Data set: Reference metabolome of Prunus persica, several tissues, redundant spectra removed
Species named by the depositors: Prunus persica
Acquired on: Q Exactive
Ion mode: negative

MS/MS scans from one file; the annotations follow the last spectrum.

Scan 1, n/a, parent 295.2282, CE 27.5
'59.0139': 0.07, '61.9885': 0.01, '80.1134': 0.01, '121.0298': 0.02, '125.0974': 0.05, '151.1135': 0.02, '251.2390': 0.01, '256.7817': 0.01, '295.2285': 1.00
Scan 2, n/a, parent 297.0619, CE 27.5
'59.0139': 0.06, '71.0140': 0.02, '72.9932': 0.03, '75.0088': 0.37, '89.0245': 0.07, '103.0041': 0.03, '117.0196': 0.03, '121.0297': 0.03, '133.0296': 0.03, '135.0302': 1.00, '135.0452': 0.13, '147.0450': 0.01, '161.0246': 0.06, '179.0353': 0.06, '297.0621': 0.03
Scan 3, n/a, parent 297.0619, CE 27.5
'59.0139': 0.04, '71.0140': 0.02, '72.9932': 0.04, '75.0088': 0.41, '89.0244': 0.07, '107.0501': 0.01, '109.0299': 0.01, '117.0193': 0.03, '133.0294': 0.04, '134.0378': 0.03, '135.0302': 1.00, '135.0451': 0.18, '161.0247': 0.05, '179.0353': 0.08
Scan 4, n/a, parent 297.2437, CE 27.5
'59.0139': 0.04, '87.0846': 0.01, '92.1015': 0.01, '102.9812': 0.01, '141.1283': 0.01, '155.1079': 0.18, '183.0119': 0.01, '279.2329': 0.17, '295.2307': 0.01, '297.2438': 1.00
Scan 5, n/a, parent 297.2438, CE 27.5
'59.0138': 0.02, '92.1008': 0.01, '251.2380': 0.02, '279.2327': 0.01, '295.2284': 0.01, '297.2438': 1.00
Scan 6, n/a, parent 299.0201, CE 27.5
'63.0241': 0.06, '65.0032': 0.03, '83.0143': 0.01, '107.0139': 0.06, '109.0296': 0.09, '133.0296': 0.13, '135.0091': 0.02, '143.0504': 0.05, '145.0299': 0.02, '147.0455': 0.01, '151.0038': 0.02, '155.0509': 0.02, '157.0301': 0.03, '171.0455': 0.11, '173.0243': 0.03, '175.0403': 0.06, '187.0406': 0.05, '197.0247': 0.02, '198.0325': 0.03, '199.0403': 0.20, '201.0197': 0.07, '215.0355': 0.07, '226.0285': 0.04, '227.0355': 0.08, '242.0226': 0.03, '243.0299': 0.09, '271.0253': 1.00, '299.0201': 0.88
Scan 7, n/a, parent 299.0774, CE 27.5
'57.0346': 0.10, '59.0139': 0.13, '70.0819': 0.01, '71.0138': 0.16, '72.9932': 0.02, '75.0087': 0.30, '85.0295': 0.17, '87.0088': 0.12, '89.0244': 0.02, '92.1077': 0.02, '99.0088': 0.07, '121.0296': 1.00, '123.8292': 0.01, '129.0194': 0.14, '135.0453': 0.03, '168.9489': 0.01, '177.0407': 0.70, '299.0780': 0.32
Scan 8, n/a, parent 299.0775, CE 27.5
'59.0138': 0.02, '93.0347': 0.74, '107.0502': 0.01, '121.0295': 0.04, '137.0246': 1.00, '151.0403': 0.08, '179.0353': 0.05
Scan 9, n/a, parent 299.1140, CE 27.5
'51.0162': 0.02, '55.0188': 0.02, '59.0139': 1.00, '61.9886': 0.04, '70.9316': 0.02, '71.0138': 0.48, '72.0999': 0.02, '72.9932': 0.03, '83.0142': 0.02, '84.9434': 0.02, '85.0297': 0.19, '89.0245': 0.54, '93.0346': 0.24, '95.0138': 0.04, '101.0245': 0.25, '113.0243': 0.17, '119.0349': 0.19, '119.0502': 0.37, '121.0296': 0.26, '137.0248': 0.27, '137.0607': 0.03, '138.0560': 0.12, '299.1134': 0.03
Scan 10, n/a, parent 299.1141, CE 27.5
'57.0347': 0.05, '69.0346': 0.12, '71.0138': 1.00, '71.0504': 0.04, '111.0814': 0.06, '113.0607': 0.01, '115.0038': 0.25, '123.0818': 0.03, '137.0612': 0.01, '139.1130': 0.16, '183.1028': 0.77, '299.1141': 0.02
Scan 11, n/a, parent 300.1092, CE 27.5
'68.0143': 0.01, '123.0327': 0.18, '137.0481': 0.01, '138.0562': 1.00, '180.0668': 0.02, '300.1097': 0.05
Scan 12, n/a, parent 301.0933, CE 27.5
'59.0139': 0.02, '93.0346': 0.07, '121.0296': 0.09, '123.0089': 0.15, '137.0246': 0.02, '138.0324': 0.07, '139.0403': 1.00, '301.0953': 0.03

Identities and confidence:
1 (295.2282): The ion is C18H31O3-. Confidence 0.98.
Annotated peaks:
  295.2285 = C18H31O3- (precursor)
  251.2390 = C17H31O- loss of CO2
  151.1135 = C10H15O-
  125.0974 = C8H13O-
  121.0298 = C7H5O2-
  59.0139 = C2H3O2-
2 (297.0619): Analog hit: 2-[(E)-3-(3,4-dihydroxyphenyl)prop-2-enoyl]oxy-3,4-dihydroxy-2-methylbutanoic acid | CC(OC(=O)C=Cc1ccc(O)c(O)c1)(C(=O)O)C(O)CO | [M-H]- | delta -14.0157 | -CH2. Formula C13H14O8, [M-H]-. Probably one CH2 fewer (demethylated form or lower homolog); the site is not known.
Annotated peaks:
  297.0621 = C13H13O8- (precursor)
  179.0353 = C9H7O4-
  161.0246 = C9H5O3-
  135.0452 = C8H7O2-
  135.0302 = C4H7O5-
  133.0296 = C8H5O2-
  121.0297 = C7H5O2-
  89.0245 = C3H5O3-
  75.0088 = C2H3O3-
  72.9932 = C2HO3-
  71.0140 = C3H3O2-
  59.0139 = C2H3O2-
3 (297.0619): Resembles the [M-H]- spectrum of 2-[(E)-3-(3,4-dihydroxyphenyl)prop-2-enoyl]oxy-3,4-dihydroxy-2-methylbutanoic acid (CC(OC(=O)C=Cc1ccc(O)c(O)c1)(C(=O)O)C(O)CO, m/z 311.0772); the precursor differs by -CH2. Likely C13H14O8, observed as [M-H]-. Reads as one CH2 fewer (demethylated form or lower homolog).
Annotated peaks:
  179.0353 = C9H7O4-
  161.0247 = C9H5O3-
  135.0451 = C8H7O2-
  135.0302 = C4H7O5-
  133.0294 = C8H5O2-
  107.0501 = C7H7O-
  89.0244 = C3H5O3-
  75.0088 = C2H3O3-
  72.9932 = C2HO3-
  71.0140 = C3H3O2-
  59.0139 = C2H3O2-
4 (297.2437): The ion is C18H33O3-. Confidence 1.00.
Annotated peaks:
  297.2438 = C18H33O3- (precursor)
  279.2329 = C18H31O2- loss of H2O
  155.1079 = C9H15O2-
  141.1283 = C9H17O-
  59.0139 = C2H3O2-
5 (297.2438): The ion is C18H33O3-. Confidence 1.00.
Annotated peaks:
  297.2438 = C18H33O3- (precursor)
  279.2327 = C18H31O2- loss of H2O
  251.2380 = C17H31O- loss of CH2O2
  59.0138 = C2H3O2-
6 (299.0201): Likely formula C15H8O7 ([M-H]-, ion C15H7O7-).
Annotated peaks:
  299.0201 = C15H7O7- (precursor)
  243.0299 = C13H7O5- loss of C2O2
  227.0355 = C13H7O4- loss of C2O3
  215.0355 = C12H7O4- loss of C3O3
  199.0403 = C12H7O3- loss of C3O4
Ranked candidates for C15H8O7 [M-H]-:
  0.12 O=c1c2c(O)cc(O)cc2oc2oc3cc(O)c(O)cc3c12 (in silico)
  0.05 Demethylwedelolactone, O=c1oc2cc(O)cc(O)c2c2oc3cc(O)c(O)cc3c12
  0.04 Isodemethylwedelolactone, O=c1oc2c(O)cc(O)cc2c2oc3cc(O)c(O)cc3c12
  0.79 none of these
7 (299.0774): The ion is C13H15O8-.
Annotated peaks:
  299.0780 = C13H15O8- (precursor)
  177.0407 = C6H9O6-
  129.0194 = C5H5O4-
  121.0296 = C7H5O2-
  99.0088 = C4H3O3-
  87.0088 = C3H3O3-
  85.0295 = C4H5O2-
  75.0087 = C2H3O3-
  71.0138 = C3H3O2-
  59.0139 = C2H3O2-
  57.0346 = C3H5O-
8 (299.0775): Likely formula C13H16O8 ([M-H]-, ion C13H15O8-).
Annotated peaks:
  179.0353 = C9H7O4-
  151.0403 = C8H7O3-
  137.0246 = C7H5O3-
  121.0295 = C7H5O2-
  93.0347 = C6H5O-
Ranked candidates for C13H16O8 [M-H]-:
  0.15 Benzoic acid + 1O, O-Hex, O=C(O)c1ccc(OC2OC(CO)C(O)C(O)C2O)cc1
  0.85 none of these
9 (299.1140): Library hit: Salidroside; C14H20O7; [M-H]-; OCC1OC(OCCc2ccc(O)cc2)C(O)C(O)C1O. Stereochemistry is not determined.
Annotated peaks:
  299.1134 = C14H19O7- (precursor)
  137.0607 = C8H9O2-
  137.0248 = C7H5O3-
  119.0502 = C8H7O-
  119.0349 = C4H7O4-
  113.0243 = C5H5O3-
  101.0245 = C4H5O3-
  95.0138 = C5H3O2-
  89.0245 = C3H5O3-
  85.0297 = C4H5O2-
  83.0142 = C4H3O2-
  72.9932 = C2HO3-
  71.0138 = C3H3O2-
  59.0139 = C2H3O2-
  55.0188 = C3H3O-
10 (299.1141): The ion is C14H19O7-.
Annotated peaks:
  299.1141 = C14H19O7- (precursor)
  183.1028 = C10H15O3-
  139.1130 = C9H15O-
  115.0038 = C4H3O4-
  111.0814 = C7H11O-
  71.0504 = C4H7O-
  71.0138 = C3H3O2-
  69.0346 = C4H5O-
  57.0347 = C3H5O-
11 (300.1092): Likely formula C13H19NO7 ([M-H]-, ion C13H18NO7-).
Annotated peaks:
  300.1097 = C13H18NO7- (precursor)
  138.0562 = C7H8NO2-
  123.0327 = C6H5NO2-•
Ranked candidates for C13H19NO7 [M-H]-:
  0.33 CCC1=C(C)C(=O)N(C2OC(CO)C(O)C(O)C2O)C1=O
  0.67 none of these
12 (301.0933): Likely formula C13H18O8 ([M-H]-, ion C13H17O8-). Likely class: Organooxygen compounds.
Annotated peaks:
  301.0953 = C13H17O8- (precursor)
  139.0403 = C7H7O3-
  121.0296 = C7H5O2-
  93.0346 = C6H5O-
Ranked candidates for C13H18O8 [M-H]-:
  0.07 Calleryanin, OCc1ccc(OC2OC(CO)C(O)C(O)C2O)c(O)c1
  0.03 OCc1ccc(O)c(OC2OC(CO)C(O)C(O)C2O)c1 (in silico)
  0.90 none of these
